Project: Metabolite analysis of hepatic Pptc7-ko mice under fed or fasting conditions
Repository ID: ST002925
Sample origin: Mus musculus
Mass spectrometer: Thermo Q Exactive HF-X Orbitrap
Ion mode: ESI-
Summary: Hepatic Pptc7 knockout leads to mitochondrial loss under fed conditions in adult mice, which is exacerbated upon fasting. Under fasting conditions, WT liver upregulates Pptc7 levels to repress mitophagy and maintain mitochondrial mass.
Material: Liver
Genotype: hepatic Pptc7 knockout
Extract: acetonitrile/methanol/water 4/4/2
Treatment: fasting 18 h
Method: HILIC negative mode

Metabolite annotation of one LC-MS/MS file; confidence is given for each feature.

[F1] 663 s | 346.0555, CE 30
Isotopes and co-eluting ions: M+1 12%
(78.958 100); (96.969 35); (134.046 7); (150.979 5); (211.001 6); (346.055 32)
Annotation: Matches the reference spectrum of adenosine 5'-monophosphate. Formula C10H14N5O7P, ion [M-H]-, structure Nc1ncnc2c1ncn2C1OC(COP(=O)(O)O)C(O)C1O. Ambiguous: 3'-AMP (Nc1ncnc2c1ncn2C1OC(CO)C(OP(=O)(O)O)C1O) fits too. (Nucleosides, nucleotides, and analogues / Purine nucleotides).
Peak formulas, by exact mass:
  78.958: O3P-
  96.969: H2O4P-
  134.046: C5H4N5-
  150.979: C3H4O5P-
  346.055: C10H13N5O7P- (precursor)

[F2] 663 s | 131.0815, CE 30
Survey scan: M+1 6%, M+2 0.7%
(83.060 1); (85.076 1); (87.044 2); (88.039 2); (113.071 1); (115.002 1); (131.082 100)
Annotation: Ion formula C5H11N2O2-; adduct and structure open.
Peak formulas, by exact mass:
  83.060: C4H7N2- (CH4O2 lost)
  85.076: C4H9N2- (CH2O2 lost)
  87.044: C4H7O2- (CH4N2 lost)
  88.039: C3H6NO2- (C2H5N lost)
  113.071: C5H9N2O- (H2O lost)
  131.082: C5H11N2O2- (precursor)

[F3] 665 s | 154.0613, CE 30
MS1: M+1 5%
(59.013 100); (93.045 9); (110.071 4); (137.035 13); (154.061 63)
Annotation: C6H9N3O2, seen as [M-H]-; assigned to histidine, NC(Cc1c[nH]cn1)C(=O)O. Likely class: Carboxylic acids and derivatives.
Chance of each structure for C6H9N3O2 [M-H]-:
  histidine, NC(Cc1c[nH]cn1)C(=O)O, p=95%
  something else, p=5%
Peak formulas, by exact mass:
  59.013: C2H3O2- acetate or sugar cross-ring ion
  93.045: C5H5N2- (CH3NO2 lost)
  110.071: C5H8N3- (CO2 lost)
  137.035: C6H5N2O2- (NH3 lost)
  154.061: C6H8N3O2- (precursor)

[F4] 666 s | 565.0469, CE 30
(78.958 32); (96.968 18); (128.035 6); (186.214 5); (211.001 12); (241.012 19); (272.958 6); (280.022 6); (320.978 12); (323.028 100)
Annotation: Uridine diphosphate glucose, C15H24N2O17P2, [M-H]-, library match (level 2). SMILES O=c1ccn(C2OC(COP(=O)(O)OP(=O)(O)OC3OC(CO)C(O)C(O)C3O)C(O)C2O)c(=O)[nH]1 Regioisomers cannot be ruled out by MS2. Compound class: Nucleosides, nucleotides, and analogues / Pyrimidine nucleotides.
Peak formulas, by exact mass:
  78.958: O3P-
  96.968: H2O4P-
  211.001: C5H8O7P-
  323.028: C7H17O10P2-

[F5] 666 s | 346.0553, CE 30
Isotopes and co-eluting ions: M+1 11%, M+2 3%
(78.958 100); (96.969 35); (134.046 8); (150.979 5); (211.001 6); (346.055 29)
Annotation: [M-H]- of adenosine 5'-monophosphate (C10H14N5O7P); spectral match. Nc1ncnc2c1ncn2C1OC(COP(=O)(O)O)C(O)C1O Alternative with the same formula: 3'-AMP (Nc1ncnc2c1ncn2C1OC(CO)C(OP(=O)(O)O)C1O). Belongs to Nucleosides, nucleotides, and analogues / Purine nucleotides.
Peak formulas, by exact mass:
  78.958: O3P-
  96.969: H2O4P-
  134.046: C5H4N5-
  150.979: C3H4O5P-
  346.055: C10H13N5O7P- (precursor)

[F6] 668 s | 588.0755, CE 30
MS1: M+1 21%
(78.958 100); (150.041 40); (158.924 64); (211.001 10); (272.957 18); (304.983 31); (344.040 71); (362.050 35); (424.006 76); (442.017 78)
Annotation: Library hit: GDP-L-fucose; C16H25N5O15P2; [M-H]-; CC1OC(OP(=O)(O)OP(=O)(O)OCC2OC(n3cnc4c(=O)[nH]c(N)nc43)C(O)C2O)C(O)C(O)C1O. Regioisomers cannot be ruled out by MS2. Belongs to Nucleosides, nucleotides, and analogues > Purine nucleotides.
Peak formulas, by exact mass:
  78.958: O3P-
  150.041: C5H4N5O-
  424.006: C15H12N3O8P2-
  442.017: C15H14N3O9P2-

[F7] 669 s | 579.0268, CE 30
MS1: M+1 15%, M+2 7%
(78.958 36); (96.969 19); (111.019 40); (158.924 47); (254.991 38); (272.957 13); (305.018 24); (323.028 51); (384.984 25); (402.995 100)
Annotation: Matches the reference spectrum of Uridine 5'-diphosphoglucuronic acid. Formula C15H22N2O18P2, ion [M-H]-, structure O=C(O)C1OC(OP(=O)(O)OP(=O)(O)OCC2OC(n3ccc(=O)[nH]c3=O)C(O)C2O)C(O)C(O)C1O. No standard was run, so an isomer is possible. Belongs to Nucleosides, nucleotides, and analogues / Pyrimidine nucleotides.
Peak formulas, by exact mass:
  78.958: O3P-
  96.969: H2O4P-
  111.019: C4H3N2O2-
  305.018: C7H15O9P2-
  323.028: C7H17O10P2-
  402.995: C14H13O10P2-

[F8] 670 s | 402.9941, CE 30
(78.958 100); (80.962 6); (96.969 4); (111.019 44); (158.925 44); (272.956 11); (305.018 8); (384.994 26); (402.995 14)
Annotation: Uridine 5'-diphosphate, C9H14N2O12P2, [M-H]-, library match (level 2). SMILES O=c1ccn(C2OC(COP(=O)(O)OP(=O)(O)O)C(O)C2O)c(=O)[nH]1. Class: Pyrimidine nucleotides. Possibly an in-source product of F7.
Peak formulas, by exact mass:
  78.958: O3P- metaphosphate
  96.969: H2O4P- dihydrogen phosphate
  111.019: C4H3N2O2- (*n1ccc(=O)[nH]c1=O)
  272.956: C5H7O9P2-
  402.995: C9H13N2O12P2- (precursor)

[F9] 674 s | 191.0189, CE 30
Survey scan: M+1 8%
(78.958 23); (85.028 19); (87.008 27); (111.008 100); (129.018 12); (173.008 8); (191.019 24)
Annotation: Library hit: Citric acid; C6H8O7; [M-H]-; O=C(O)CC(O)(CC(=O)O)C(=O)O. Belongs to Organic acids and derivatives / Carboxylic acids and derivatives.
Peak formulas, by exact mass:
  85.028: C4H5O2-
  87.008: C3H3O3-
  111.008: C5H3O3- (CH4O4 lost)
  129.018: C5H5O4- (CH2O3 lost)
  173.008: C6H5O6- (H2O lost)
  191.019: C6H7O7- (precursor)

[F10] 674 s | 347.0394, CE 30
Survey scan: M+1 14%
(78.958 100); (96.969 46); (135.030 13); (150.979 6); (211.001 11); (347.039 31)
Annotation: Neutral formula C10H13N4O8P ([M-H]-); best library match Inosine-5'-monophosphate, SMILES O=P(O)(O)OCC1OC(n2cnc3c(O)ncnc32)C(O)C1O. (Purine nucleotides).
Peak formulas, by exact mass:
  78.958: O3P- metaphosphate
  96.969: H2O4P- dihydrogen phosphate
  135.030: C5H3N4O- (*n1cnc2c(O)ncnc21)
  150.979: C3H4O5P-
  347.039: C10H12N4O8P- (precursor)

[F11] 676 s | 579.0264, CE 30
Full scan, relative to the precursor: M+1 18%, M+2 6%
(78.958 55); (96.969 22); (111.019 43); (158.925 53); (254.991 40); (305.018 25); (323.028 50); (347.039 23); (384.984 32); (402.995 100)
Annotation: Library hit: Uridine 5'-diphosphoglucuronic acid; C15H22N2O18P2; [M-H]-; O=C(O)C1OC(OP(=O)(O)OP(=O)(O)OCC2OC(n3ccc(=O)[nH]c3=O)C(O)C2O)C(O)C(O)C1O. Isomers are not excluded. Class: Nucleosides, nucleotides, and analogues / Pyrimidine nucleotides.
Peak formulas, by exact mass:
  78.958: O3P-
  96.969: H2O4P-
  111.019: C4H3N2O2-
  305.018: C7H15O9P2-
  323.028: C7H17O10P2-
  402.995: C14H13O10P2-

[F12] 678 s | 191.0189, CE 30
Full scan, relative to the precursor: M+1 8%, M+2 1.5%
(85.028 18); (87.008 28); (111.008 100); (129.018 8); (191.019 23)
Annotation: C6H8O7, seen as [M-H]-. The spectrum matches Citric acid, O=C(O)CC(O)(CC(=O)O)C(=O)O (MSI level 2). (Organic acids and derivatives > Carboxylic acids and derivatives).
Peak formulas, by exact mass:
  85.028: C4H5O2-
  87.008: C3H3O3-
  111.008: C5H3O3- (CH4O4 lost)
  129.018: C5H5O4- (CH2O3 lost)
  191.019: C6H7O7- (precursor)

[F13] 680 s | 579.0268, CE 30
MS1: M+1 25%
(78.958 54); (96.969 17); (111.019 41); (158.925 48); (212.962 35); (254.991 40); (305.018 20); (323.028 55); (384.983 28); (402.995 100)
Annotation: Neutral formula C15H22N2O18P2 ([M-H]-); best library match Uridine 5'-diphosphoglucuronic acid, SMILES c1cc(=O)[nH]c(=O)n1C1OC(COP(=O)(O)OP(=O)(O)OC2OC(C(=O)O)C(O)C(O)C2O)C(O)C1O. Stereochemistry is not determined. (Nucleosides, nucleotides, and analogues > Pyrimidine nucleotides).
Peak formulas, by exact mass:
  78.958: O3P-
  96.969: H2O4P-
  111.019: C4H3N2O2-
  305.018: C7H15O9P2-
  323.028: C7H17O10P2-
  402.995: C14H13O10P2-

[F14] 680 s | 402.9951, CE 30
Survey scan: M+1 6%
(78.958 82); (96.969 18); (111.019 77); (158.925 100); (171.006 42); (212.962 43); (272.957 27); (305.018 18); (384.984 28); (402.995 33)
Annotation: Neutral formula C9H14N2O12P2 ([M-H]-); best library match Uridine 5'-diphosphate, SMILES O=c1ccn(C2OC(COP(=O)(O)OP(=O)(O)O)C(O)C2O)c(=O)[nH]1. Belongs to Pyrimidine nucleotides. May be an in-source fragment of F11.
Peak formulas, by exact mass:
  78.958: O3P- metaphosphate
  96.969: H2O4P- dihydrogen phosphate
  111.019: C4H3N2O2- (*n1ccc(=O)[nH]c1=O)
  272.957: C8H5NO6P2-•
  402.995: C9H13N2O12P2- (precursor)

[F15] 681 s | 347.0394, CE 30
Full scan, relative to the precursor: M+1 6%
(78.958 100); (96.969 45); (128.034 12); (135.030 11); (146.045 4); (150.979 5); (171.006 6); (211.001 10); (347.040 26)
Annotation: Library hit: Inosine-5'-monophosphate; C10H13N4O8P; [M-H]-; OC1C(COP(=O)(O)O)OC(n2cnc3c(O)ncnc32)C1O. Belongs to Nucleosides, nucleotides, and analogues / Purine nucleotides.
Peak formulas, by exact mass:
  78.958: O3P- metaphosphate
  96.969: H2O4P- dihydrogen phosphate
  135.030: C5H3N4O- (*n1cnc2c(O)ncnc21)
  150.979: C3H4O5P-
  347.040: C10H12N4O8P- (precursor)

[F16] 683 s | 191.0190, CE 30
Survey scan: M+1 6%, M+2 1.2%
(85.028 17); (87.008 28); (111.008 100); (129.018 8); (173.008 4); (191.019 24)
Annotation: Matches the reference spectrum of Citric acid. Formula C6H8O7, ion [M-H]-, structure O=C(O)CC(O)(CC(=O)O)C(=O)O. (Organic acids and derivatives / Carboxylic acids and derivatives).
Peak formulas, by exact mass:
  85.028: C4H5O2-
  87.008: C3H3O3-
  111.008: C5H3O3- (CH4O4 lost)
  129.018: C5H5O4- (CH2O3 lost)
  173.008: C6H5O6- (H2O lost)
  191.019: C6H7O7- (precursor)

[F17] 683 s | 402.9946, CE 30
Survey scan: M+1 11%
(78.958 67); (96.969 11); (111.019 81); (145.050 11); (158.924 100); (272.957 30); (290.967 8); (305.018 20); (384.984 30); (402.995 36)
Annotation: Level 2: Uridine 5'-diphosphate | C9H14N2O12P2 | [M-H]- | O=c1ccn(C2OC(COP(=O)(O)OP(=O)(O)O)C(O)C2O)c(=O)[nH]1. Belongs to Pyrimidine nucleotides. Possibly an in-source product of F13.
Peak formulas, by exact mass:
  78.958: O3P- metaphosphate
  96.969: H2O4P- dihydrogen phosphate
  111.019: C4H3N2O2- (*n1ccc(=O)[nH]c1=O)
  272.957: C8H5NO6P2-•
  402.995: C9H13N2O12P2- (precursor)

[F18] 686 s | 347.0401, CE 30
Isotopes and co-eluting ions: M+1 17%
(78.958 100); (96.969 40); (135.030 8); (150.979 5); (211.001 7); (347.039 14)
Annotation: Inosine-5'-monophosphate, C10H13N4O8P, [M-H]-, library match (level 2). SMILES O=P(O)(O)OCC1OC(n2cnc3c(O)ncnc32)C(O)C1O. (Purine nucleotides).
Peak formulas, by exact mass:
  78.958: O3P- metaphosphate
  96.969: H2O4P- dihydrogen phosphate
  135.030: C5H3N4O- (*n1cnc2c(O)ncnc21)
  150.979: C3H4O5P-
  347.039: C10H12N4O8P- (precursor)

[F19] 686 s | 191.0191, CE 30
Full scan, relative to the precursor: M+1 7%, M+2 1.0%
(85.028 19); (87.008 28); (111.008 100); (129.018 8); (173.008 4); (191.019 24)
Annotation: Citric acid, C6H8O7, [M-H]-, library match (level 2). SMILES O=C(O)CC(O)(CC(=O)O)C(=O)O. Class: Organic acids and derivatives / Carboxylic acids and derivatives.
Peak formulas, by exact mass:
  85.028: C4H5O2-
  87.008: C3H3O3-
  111.008: C5H3O3- (CH4O4 lost)
  129.018: C5H5O4- (CH2O3 lost)
  173.008: C6H5O6- (H2O lost)
  191.019: C6H7O7- (precursor)

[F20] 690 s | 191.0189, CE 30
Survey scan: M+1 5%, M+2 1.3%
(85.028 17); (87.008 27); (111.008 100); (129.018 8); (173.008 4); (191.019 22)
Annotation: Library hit: Citric acid; C6H8O7; [M-H]-; O=C(O)CC(O)(CC(=O)O)C(=O)O. Class: Organic acids and derivatives / Carboxylic acids and derivatives.
Peak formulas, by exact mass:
  85.028: C4H5O2-
  87.008: C3H3O3-
  111.008: C5H3O3- (CH4O4 lost)
  129.018: C5H5O4- (CH2O3 lost)
  173.008: C6H5O6- (H2O lost)
  191.019: C6H7O7- (precursor)

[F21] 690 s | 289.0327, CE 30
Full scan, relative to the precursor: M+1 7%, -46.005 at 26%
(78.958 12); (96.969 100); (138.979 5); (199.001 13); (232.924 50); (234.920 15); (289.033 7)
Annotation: Ion formula C7H14O10P-; adduct and structure open. Likely class: Organooxygen compounds.
Peak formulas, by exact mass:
  78.958: O3P-
  96.969: H2O4P-
  138.979: C2H4O5P-
  199.001: C4H8O7P- (C3H6O3 lost)
  289.033: C7H14O10P- (precursor)

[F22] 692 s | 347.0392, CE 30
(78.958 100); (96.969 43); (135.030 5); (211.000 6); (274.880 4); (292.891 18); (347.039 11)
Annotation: Neutral formula C10H13N4O8P ([M-H]-); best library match Inosine-5'-monophosphate, SMILES c1nc2c(O)ncnc2n1C1OC(COP(=O)(O)O)C(O)C1O. (Purine nucleotides).
Peak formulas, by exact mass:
  78.958: O3P- metaphosphate
  96.969: H2O4P- dihydrogen phosphate
  135.030: C5H3N4O- (*n1cnc2c(O)ncnc21)
  347.039: C10H12N4O8P- (precursor)

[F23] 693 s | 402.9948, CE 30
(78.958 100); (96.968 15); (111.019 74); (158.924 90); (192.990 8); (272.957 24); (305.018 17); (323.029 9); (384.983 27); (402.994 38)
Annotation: C9H14N2O12P2, seen as [M-H]-. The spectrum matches Uridine 5'-diphosphate, O=c1ccn(C2OC(COP(=O)(O)OP(=O)(O)O)C(O)C2O)c(=O)[nH]1 (MSI level 2). Compound class: Nucleosides, nucleotides, and analogues / Pyrimidine nucleotides.
Peak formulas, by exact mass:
  78.958: O3P- metaphosphate
  96.968: H2O4P- dihydrogen phosphate
  111.019: C4H3N2O2- (*n1ccc(=O)[nH]c1=O)
  192.990: C5H6O6P-
  272.957: C5H7O9P2-
  384.983: C9H11N2O11P2- (H2O lost)
  402.994: C9H13N2O12P2- (precursor)

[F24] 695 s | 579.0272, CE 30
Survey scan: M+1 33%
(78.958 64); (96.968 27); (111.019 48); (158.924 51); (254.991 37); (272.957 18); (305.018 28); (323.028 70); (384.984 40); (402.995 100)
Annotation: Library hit: Uridine 5'-diphosphoglucuronic acid; C15H22N2O18P2; [M-H]-; C1(O)C(O)C(OP(=O)(O)OP(=O)(O)OCC2OC(n3ccc(=O)[nH]c3=O)C(O)C2O)OC(C(=O)O)C1O. Stereochemistry is not determined. Compound class: Nucleosides, nucleotides, and analogues > Pyrimidine nucleotides.
Peak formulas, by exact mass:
  78.958: O3P-
  96.968: H2O4P-
  111.019: C4H3N2O2-
  305.018: C7H15O9P2-
  323.028: C7H17O10P2-
  402.995: C14H13O10P2-

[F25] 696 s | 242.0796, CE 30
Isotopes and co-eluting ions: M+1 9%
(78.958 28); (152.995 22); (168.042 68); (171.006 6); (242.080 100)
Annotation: Ion formula C7H17NO6P-; adduct and structure open.
Peak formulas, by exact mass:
  78.958: O3P-
  152.995: C3H6O5P- (C4H11NO lost)
  168.042: C4H11NO4P- (C3H6O2 lost)
  171.006: C3H8O6P- (C4H9N lost)
  242.080: C7H17NO6P- (precursor)

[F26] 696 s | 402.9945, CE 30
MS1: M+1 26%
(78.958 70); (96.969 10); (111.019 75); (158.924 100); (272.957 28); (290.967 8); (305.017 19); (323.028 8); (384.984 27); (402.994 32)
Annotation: [M-H]- of Uridine 5'-diphosphate (C9H14N2O12P2); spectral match. O=P(O)(O)OP(=O)(O)OCC1OC(n2ccc(=O)[nH]c2=O)C(O)C1O. Compound class: Nucleosides, nucleotides, and analogues > Pyrimidine nucleotides. Possibly an in-source product of F24.
Peak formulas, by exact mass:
  78.958: O3P- metaphosphate
  96.969: H2O4P- dihydrogen phosphate
  111.019: C4H3N2O2- (*n1ccc(=O)[nH]c1=O)
  272.957: C8H5NO6P2-•
  323.028: C9H12N2O9P- (*OP(=O)(O)OCC1OC(n2ccc(=O)[nH]c2=O)C(O)C1O)
  402.994: C9H13N2O12P2- (precursor)

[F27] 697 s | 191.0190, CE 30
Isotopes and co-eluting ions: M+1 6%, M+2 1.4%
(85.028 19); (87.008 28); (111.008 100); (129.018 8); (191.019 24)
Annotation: C6H8O7, seen as [M-H]-. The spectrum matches Citric acid, O=C(O)CC(O)(CC(=O)O)C(=O)O (MSI level 2). Belongs to Organic acids and derivatives > Carboxylic acids and derivatives.
Peak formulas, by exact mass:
  85.028: C4H5O2-
  87.008: C3H3O3-
  111.008: C5H3O3- (CH4O4 lost)
  129.018: C5H5O4- (CH2O3 lost)
  191.019: C6H7O7- (precursor)

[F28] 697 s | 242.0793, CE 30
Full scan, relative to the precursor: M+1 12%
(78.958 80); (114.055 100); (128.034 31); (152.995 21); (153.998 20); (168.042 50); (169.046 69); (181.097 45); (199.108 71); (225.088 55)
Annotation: Ion formula C7H17NO6P-; adduct and structure open.
Peak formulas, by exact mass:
  78.958: O3P-
  114.055: C5H8NO2-
  128.034: C5H6NO3-
  152.995: C3H6O5P- (C4H11NO lost)
  168.042: C4H11NO4P- (C3H6O2 lost)

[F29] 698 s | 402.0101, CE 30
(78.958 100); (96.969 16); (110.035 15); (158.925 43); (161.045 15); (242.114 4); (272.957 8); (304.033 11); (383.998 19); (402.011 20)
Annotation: C9H15N3O11P2, seen as [M-H]-. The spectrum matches Cytidine 5'-diphosphate, N=c1ccn(C2OC(COP(=O)(O)OP(=O)(O)O)C(O)C2O)c(O)n1 (MSI level 2). (Nucleosides, nucleotides, and analogues / Pyrimidine nucleotides).
Peak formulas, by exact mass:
  78.958: O3P- metaphosphate
  96.969: H2O4P- dihydrogen phosphate
  110.035: C4H4N3O- (*n1ccc(=N)nc1O)
  383.998: C9H12N3O10P2- (H2O lost)
  402.011: C9H14N3O11P2- (precursor)

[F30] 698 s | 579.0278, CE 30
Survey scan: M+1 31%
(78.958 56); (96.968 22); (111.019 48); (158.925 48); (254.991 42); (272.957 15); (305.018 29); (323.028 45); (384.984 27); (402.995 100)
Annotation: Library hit: Uridine 5'-diphosphoglucuronic acid; C15H22N2O18P2; [M-H]-; O(CC1OC(n2ccc(=O)[nH]c2=O)C(O)C1O)P(=O)(O)OP(=O)(O)OC1OC(C(=O)O)C(O)C(O)C1O. No standard was run, so an isomer is possible. Compound class: Nucleosides, nucleotides, and analogues > Pyrimidine nucleotides.
Peak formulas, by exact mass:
  78.958: O3P-
  96.968: H2O4P-
  111.019: C4H3N2O2-
  305.018: C7H15O9P2-
  323.028: C7H17O10P2-
  402.995: C14H13O10P2-
